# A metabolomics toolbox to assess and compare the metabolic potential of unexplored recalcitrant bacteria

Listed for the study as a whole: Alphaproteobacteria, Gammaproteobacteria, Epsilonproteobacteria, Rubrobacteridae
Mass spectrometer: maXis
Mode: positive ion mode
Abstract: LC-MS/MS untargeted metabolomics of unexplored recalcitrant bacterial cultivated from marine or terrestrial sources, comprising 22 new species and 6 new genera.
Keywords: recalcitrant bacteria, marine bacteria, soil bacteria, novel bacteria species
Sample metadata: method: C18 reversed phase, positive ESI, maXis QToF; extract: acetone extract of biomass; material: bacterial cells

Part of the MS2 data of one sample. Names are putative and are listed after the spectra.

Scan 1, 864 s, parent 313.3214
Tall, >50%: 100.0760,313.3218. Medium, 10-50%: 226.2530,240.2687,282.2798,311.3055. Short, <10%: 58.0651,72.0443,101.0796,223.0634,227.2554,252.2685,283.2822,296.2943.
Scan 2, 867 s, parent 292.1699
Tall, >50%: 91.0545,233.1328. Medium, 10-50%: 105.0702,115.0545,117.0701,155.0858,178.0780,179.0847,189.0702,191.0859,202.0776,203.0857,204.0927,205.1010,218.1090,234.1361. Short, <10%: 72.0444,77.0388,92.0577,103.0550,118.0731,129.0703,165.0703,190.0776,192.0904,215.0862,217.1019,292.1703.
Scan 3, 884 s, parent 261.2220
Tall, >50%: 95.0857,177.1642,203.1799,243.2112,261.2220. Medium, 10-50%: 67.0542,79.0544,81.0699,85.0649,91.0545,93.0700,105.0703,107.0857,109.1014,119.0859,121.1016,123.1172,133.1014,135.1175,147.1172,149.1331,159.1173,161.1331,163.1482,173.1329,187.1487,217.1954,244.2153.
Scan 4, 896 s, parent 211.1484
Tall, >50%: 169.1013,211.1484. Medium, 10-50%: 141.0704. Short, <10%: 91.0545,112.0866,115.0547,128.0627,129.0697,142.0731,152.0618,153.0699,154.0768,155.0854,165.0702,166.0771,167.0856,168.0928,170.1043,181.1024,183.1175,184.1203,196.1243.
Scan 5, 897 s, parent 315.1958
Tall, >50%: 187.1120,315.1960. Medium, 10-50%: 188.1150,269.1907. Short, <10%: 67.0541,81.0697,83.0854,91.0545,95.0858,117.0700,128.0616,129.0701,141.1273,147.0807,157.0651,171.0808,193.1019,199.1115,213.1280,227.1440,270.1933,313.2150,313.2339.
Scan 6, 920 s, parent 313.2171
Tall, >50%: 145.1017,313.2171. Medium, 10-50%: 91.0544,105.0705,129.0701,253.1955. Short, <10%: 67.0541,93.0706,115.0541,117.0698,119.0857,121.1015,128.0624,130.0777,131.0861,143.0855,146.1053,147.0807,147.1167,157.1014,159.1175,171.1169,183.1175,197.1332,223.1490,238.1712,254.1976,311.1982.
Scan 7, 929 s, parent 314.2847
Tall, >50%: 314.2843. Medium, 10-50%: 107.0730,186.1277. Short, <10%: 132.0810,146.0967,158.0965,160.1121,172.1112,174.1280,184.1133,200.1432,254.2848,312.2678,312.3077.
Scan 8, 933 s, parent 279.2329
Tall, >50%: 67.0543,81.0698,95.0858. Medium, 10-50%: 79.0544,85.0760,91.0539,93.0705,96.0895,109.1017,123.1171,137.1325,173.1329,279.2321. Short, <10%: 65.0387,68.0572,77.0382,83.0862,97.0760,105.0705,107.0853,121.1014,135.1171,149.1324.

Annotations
1 (313.3214): Best ion formula, uncertain: C19H41N2O+.
2 (292.1699): The ion is C20H22NO+. Confidence 1.00.
3 (261.2220): The ion is C18H29O+.
4 (211.1484): The ion is C16H19+. Confidence 1.00.
5 (315.1958): The precursor loses CH2O2 (formic acid (or H2O + CO)) to 269.1907, C4H8O2 (C4H8O2) to 227.1440. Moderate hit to 1,4a-dimethyl-9-oxo-7-propan-2-yl-3,4,10,10a-tetrahydro-2H-phenanthrene-1-carboxylic acid, CC(C)c1ccc2c(c1)C(=O)CC1C(C)(C(=O)O)CCCC21C; C20H26O3 as [M+H]+. The formula is firmer than the structure.
6 (313.2171): The ion is C21H29O2+.
7 (314.2847): Best ion formula, uncertain: C22H36N+.
8 (279.2329): The ion is C18H31O2+.
